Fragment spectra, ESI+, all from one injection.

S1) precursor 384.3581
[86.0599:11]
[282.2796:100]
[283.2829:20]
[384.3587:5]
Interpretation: C22H46N3O2+; most likely C22H45N3O2 as [M+H]+. No structure assigned. (p = 0.98). Observed at 19.3 min.
Annotated peaks: m/z 86.0599 C4H8NO+; m/z 282.2796 C18H36NO+; m/z 384.3587 C22H46N3O2+ precursor
Candidates for C22H45N3O2 [M+H]+, with the chance of each: 23% CCCCCCCCCCCCCCCC(=O)NCCNCCNC(C)=O (in silico); 77% not listed

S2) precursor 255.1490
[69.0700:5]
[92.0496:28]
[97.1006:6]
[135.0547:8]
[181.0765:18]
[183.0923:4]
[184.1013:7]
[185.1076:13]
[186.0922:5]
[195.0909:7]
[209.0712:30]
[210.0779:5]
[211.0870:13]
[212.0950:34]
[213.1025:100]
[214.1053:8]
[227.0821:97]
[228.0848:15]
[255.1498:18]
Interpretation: C16H19N2O+; most likely C16H18N2O as [M+H]+. No structure assigned. (p = 0.97). Observed at 19.4 min.
Annotated peaks: m/z 69.0700 C5H9+; m/z 92.0496 C6H6N+; m/z 97.1006 C7H13+; m/z 135.0547 C7H7N2O+; m/z 181.0765 C12H9N2+; m/z 183.0923 C12H11N2+; m/z 185.1076 C12H13N2+; m/z 186.0922 C12H12NO+; m/z 211.0870 C13H11N2O+; m/z 212.0950 C13H12N2O+•; m/z 213.1025 C13H13N2O+; m/z 255.1498 C16H19N2O+ precursor
Candidates for C16H18N2O [M+H]+, with the chance of each: 10% N-[4-(N-propan-2-ylanilino)phenyl]formamide, CC(C)N(c1ccccc1)c1ccc(NC=O)cc1; 90% not listed

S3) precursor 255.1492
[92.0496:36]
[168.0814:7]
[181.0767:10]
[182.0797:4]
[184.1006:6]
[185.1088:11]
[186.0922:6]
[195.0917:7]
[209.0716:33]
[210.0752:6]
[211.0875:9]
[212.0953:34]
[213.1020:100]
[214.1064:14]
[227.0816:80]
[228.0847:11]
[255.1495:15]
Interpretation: C16H19N2O+; most likely C16H18N2O as [M+H]+. No structure assigned. (p = 0.98). Observed at 19.5 min.
Annotated peaks: m/z 92.0496 C6H6N+; m/z 168.0814 C12H10N+; m/z 181.0767 C12H9N2+; m/z 186.0922 C12H12NO+; m/z 195.0917 C13H11N2+; m/z 211.0875 C13H11N2O+; m/z 212.0953 C13H12N2O+•; m/z 213.1020 C13H13N2O+; m/z 255.1495 C16H19N2O+ precursor
Candidates for C16H18N2O [M+H]+, with the chance of each: 10% N-[4-(N-propan-2-ylanilino)phenyl]formamide, CC(C)N(c1ccccc1)c1ccc(NC=O)cc1; 90% not listed

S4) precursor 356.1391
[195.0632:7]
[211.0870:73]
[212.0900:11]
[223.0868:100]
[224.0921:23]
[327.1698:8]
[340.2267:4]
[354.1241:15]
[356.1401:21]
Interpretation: C22H18N3O2+; most likely C22H17N3O2 as [M+H]+. No structure assigned. (p = 0.93). Observed at 19.5 min.
Annotated peaks: m/z 211.0870 C13H11N2O+; m/z 223.0868 C14H11N2O+; m/z 356.1401 C22H18N3O2+ precursor

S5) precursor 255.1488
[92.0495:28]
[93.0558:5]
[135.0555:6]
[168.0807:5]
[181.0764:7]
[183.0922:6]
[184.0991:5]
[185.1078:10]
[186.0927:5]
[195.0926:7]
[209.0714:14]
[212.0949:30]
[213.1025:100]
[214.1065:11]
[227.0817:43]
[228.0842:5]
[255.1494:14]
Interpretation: C16H19N2O+; most likely C16H18N2O as [M+H]+. No structure assigned. (p = 0.98). Observed at 19.5 min.
Annotated peaks: m/z 92.0495 C6H6N+; m/z 135.0555 C7H7N2O+; m/z 168.0807 C12H10N+; m/z 181.0764 C12H9N2+; m/z 183.0922 C12H11N2+; m/z 185.1078 C12H13N2+; m/z 195.0926 C13H11N2+; m/z 212.0949 C13H12N2O+•; m/z 213.1025 C13H13N2O+; m/z 255.1494 C16H19N2O+ precursor
Candidates for C16H18N2O [M+H]+, with the chance of each: 10% N-[4-(N-propan-2-ylanilino)phenyl]formamide, CC(C)N(c1ccccc1)c1ccc(NC=O)cc1; 90% not listed

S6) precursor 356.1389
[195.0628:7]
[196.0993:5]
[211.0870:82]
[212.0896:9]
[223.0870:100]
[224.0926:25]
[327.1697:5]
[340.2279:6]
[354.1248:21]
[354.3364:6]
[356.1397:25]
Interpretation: C22H18N3O2+; most likely C22H17N3O2 as [M+H]+. No structure assigned. (p = 0.93). Observed at 19.6 min.
Annotated peaks: m/z 211.0870 C13H11N2O+; m/z 223.0870 C14H11N2O+; m/z 356.1397 C22H18N3O2+ precursor

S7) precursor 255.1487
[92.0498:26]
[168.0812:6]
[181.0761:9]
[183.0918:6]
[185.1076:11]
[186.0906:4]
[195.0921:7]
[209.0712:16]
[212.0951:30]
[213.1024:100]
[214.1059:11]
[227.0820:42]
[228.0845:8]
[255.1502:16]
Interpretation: C16H19N2O+; most likely C16H18N2O as [M+H]+. No structure assigned. (p = 0.92). Observed at 19.6 min.
Annotated peaks: m/z 92.0498 C6H6N+; m/z 168.0812 C12H10N+; m/z 181.0761 C12H9N2+; m/z 183.0918 C12H11N2+; m/z 185.1076 C12H13N2+; m/z 195.0921 C13H11N2+; m/z 212.0951 C13H12N2O+•; m/z 213.1024 C13H13N2O+; m/z 255.1502 C16H19N2O+ precursor
Candidates for C16H18N2O [M+H]+, with the chance of each: 19% N-[4-(N-propan-2-ylanilino)phenyl]formamide, CC(C)N(c1ccccc1)c1ccc(NC=O)cc1; 11% CC(C)N(C=O)c1ccc(Nc2ccccc2)cc1 (in silico); 70% not listed

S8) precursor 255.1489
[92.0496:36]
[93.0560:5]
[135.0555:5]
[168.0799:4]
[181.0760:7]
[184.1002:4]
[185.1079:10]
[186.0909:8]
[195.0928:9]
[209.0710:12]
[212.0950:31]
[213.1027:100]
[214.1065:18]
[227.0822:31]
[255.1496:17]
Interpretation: C16H19N2O+; most likely C16H18N2O as [M+H]+. No structure assigned. (p = 0.98). Observed at 19.6 min.
Annotated peaks: m/z 92.0496 C6H6N+; m/z 135.0555 C7H7N2O+; m/z 181.0760 C12H9N2+; m/z 185.1079 C12H13N2+; m/z 186.0909 C12H12NO+; m/z 195.0928 C13H11N2+; m/z 212.0950 C13H12N2O+•; m/z 213.1027 C13H13N2O+; m/z 255.1496 C16H19N2O+ precursor
Candidates for C16H18N2O [M+H]+, with the chance of each: 10% N-[4-(N-propan-2-ylanilino)phenyl]formamide, CC(C)N(c1ccccc1)c1ccc(NC=O)cc1; 90% not listed

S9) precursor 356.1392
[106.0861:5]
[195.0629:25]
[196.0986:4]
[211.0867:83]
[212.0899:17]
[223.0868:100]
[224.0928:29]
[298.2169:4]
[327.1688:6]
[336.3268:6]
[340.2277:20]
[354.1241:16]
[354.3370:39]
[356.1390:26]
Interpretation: C22H18N3O2+; most likely C22H17N3O2 as [M+H]+. No structure assigned. (p = 0.92). Observed at 19.6 min.
Annotated peaks: m/z 211.0867 C13H11N2O+; m/z 223.0868 C14H11N2O+; m/z 356.1390 C22H18N3O2+ precursor

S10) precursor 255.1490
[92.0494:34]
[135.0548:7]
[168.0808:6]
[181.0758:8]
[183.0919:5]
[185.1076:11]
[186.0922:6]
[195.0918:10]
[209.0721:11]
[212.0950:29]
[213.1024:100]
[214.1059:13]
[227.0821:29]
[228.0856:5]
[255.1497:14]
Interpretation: The ion is C16H19N2O+. (p = 0.99). Observed at 19.6 min.
Annotated peaks: m/z 92.0494 C6H6N+; m/z 135.0548 C7H7N2O+; m/z 168.0808 C12H10N+; m/z 181.0758 C12H9N2+; m/z 183.0919 C12H11N2+; m/z 185.1076 C12H13N2+; m/z 186.0922 C12H12NO+; m/z 195.0918 C13H11N2+; m/z 212.0950 C13H12N2O+•; m/z 213.1024 C13H13N2O+; m/z 255.1497 C16H19N2O+ precursor

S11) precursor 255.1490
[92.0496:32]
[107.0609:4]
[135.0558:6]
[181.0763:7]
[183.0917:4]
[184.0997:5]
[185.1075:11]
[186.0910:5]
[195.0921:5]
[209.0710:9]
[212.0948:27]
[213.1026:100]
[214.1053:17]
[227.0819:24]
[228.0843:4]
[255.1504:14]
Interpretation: The ion is C16H19N2O+. (p = 1.00). Observed at 19.7 min.
Annotated peaks: m/z 92.0496 C6H6N+; m/z 107.0609 C6H7N2+; m/z 135.0558 C7H7N2O+; m/z 181.0763 C12H9N2+; m/z 183.0917 C12H11N2+; m/z 185.1075 C12H13N2+; m/z 186.0910 C12H12NO+; m/z 195.0921 C13H11N2+; m/z 212.0948 C13H12N2O+•; m/z 213.1026 C13H13N2O+; m/z 255.1504 C16H19N2O+ precursor

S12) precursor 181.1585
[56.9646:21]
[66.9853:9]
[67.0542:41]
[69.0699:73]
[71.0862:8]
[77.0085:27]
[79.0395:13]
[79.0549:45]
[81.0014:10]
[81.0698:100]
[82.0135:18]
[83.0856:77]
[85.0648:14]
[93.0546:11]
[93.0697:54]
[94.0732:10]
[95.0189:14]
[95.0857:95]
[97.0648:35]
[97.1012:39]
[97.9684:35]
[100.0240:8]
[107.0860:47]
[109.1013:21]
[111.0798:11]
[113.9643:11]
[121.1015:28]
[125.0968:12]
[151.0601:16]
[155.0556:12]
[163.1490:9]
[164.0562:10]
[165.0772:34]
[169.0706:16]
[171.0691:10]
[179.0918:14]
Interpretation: The ion is C12H21O+. (p = 1.00). Observed at 20.0 min.
Annotated peaks: m/z 67.0542 C5H7+; m/z 69.0699 C5H9+; m/z 71.0862 C5H11+; m/z 79.0549 C6H7+; m/z 81.0698 C6H9+; m/z 83.0856 C6H11+; m/z 85.0648 C5H9O+; m/z 93.0697 C7H9+; m/z 95.0857 C7H11+; m/z 97.0648 C6H9O+; m/z 97.1012 C7H13+; m/z 107.0860 C8H11+; m/z 109.1013 C8H13+; m/z 111.0798 C7H11O+; m/z 121.1015 C9H13+; m/z 125.0968 C8H13O+; m/z 163.1490 C12H19+

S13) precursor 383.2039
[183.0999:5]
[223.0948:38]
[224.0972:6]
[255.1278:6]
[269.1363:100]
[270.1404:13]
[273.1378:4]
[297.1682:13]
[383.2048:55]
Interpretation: C18H32NaO7+; most likely C18H32O7 as [M+Na]+. No structure assigned. (p = 0.94). Observed at 20.1 min.
Annotated peaks: m/z 183.0999 C8H16NaO3+; m/z 223.0948 C10H16NaO4+; m/z 269.1363 C12H22NaO5+; m/z 297.1682 C14H26NaO5+; m/z 383.2048 C18H32NaO7+ precursor

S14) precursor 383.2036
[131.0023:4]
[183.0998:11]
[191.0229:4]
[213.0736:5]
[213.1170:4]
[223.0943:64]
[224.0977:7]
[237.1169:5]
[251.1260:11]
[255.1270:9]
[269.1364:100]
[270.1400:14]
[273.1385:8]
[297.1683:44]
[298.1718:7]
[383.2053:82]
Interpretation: C18H32NaO7+; most likely C18H32O7 as [M+Na]+. No structure assigned. (p = 0.96). Observed at 20.1 min.
Annotated peaks: m/z 183.0998 C8H16NaO3+; m/z 213.0736 C8H14NaO5+; m/z 223.0943 C10H16NaO4+; m/z 251.1260 C12H20NaO4+; m/z 269.1364 C12H22NaO5+; m/z 297.1683 C14H26NaO5+; m/z 383.2053 C18H32NaO7+ precursor

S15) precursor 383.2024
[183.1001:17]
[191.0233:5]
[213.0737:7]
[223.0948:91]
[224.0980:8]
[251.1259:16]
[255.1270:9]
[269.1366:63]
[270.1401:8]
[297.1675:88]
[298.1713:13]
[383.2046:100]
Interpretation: C18H32NaO7+; most likely C18H32O7 as [M+Na]+. No structure assigned. (p = 0.97). Observed at 20.1 min.
Annotated peaks: m/z 183.1001 C8H16NaO3+; m/z 213.0737 C8H14NaO5+; m/z 223.0948 C10H16NaO4+; m/z 251.1259 C12H20NaO4+; m/z 269.1366 C12H22NaO5+; m/z 297.1675 C14H26NaO5+; m/z 383.2046 C18H32NaO7+ precursor

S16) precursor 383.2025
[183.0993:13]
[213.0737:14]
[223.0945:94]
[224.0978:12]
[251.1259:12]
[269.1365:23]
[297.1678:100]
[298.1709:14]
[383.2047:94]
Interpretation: C18H32NaO7+; most likely C18H32O7 as [M+Na]+. No structure assigned. (p = 0.97). Observed at 20.1 min.
Annotated peaks: m/z 183.0993 C8H16NaO3+; m/z 213.0737 C8H14NaO5+; m/z 223.0945 C10H16NaO4+; m/z 251.1259 C12H20NaO4+; m/z 269.1365 C12H22NaO5+; m/z 297.1678 C14H26NaO5+; m/z 383.2047 C18H32NaO7+ precursor

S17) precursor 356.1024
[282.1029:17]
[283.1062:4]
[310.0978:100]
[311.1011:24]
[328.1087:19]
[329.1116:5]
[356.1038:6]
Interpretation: C21H14N3O3+; most likely C21H13N3O3 as [M+H]+. No structure assigned. (p = 0.99). Observed at 20.3 min.
Annotated peaks: m/z 282.1029 C19H12N3+; m/z 310.0978 C20H12N3O+; m/z 328.1087 C20H14N3O2+; m/z 356.1038 C21H14N3O3+ precursor
Candidates for C21H13N3O3 [M+H]+, with the chance of each: 43% Pityriacitrin B, O=C(O)c1cc2c([nH]c3ccccc32)c(C(=O)c2c[nH]c3ccccc23)n1; 10% O=C(O)c1cc2c([nH]c3ccccc32)c(=O)c(-c2c[nH]c3ccccc23)n1; 47% not listed

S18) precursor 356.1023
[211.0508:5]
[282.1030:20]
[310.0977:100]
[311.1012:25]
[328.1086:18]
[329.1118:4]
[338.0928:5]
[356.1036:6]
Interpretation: C21H14N3O3+; most likely C21H13N3O3 as [M+H]+. No structure assigned. (p = 0.99). Observed at 20.4 min.
Annotated peaks: m/z 211.0508 C12H7N2O2+; m/z 282.1030 C19H12N3+; m/z 310.0977 C20H12N3O+; m/z 328.1086 C20H14N3O2+; m/z 338.0928 C21H12N3O2+; m/z 356.1036 C21H14N3O3+ precursor
Candidates for C21H13N3O3 [M+H]+, with the chance of each: 43% Pityriacitrin B, O=C(O)c1cc2c([nH]c3ccccc32)c(C(=O)c2c[nH]c3ccccc23)n1; 10% O=C(O)c1cc2c([nH]c3ccccc32)c(=O)c(-c2c[nH]c3ccccc23)n1; 47% not listed

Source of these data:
Organism: Pseudomonas fluorescens
Acquired on: maXis
Preparation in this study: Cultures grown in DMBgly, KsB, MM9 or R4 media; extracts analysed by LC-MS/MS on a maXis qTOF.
Medium: DMBgly
Strain: Pf0-1 LK194 Gac+
Title: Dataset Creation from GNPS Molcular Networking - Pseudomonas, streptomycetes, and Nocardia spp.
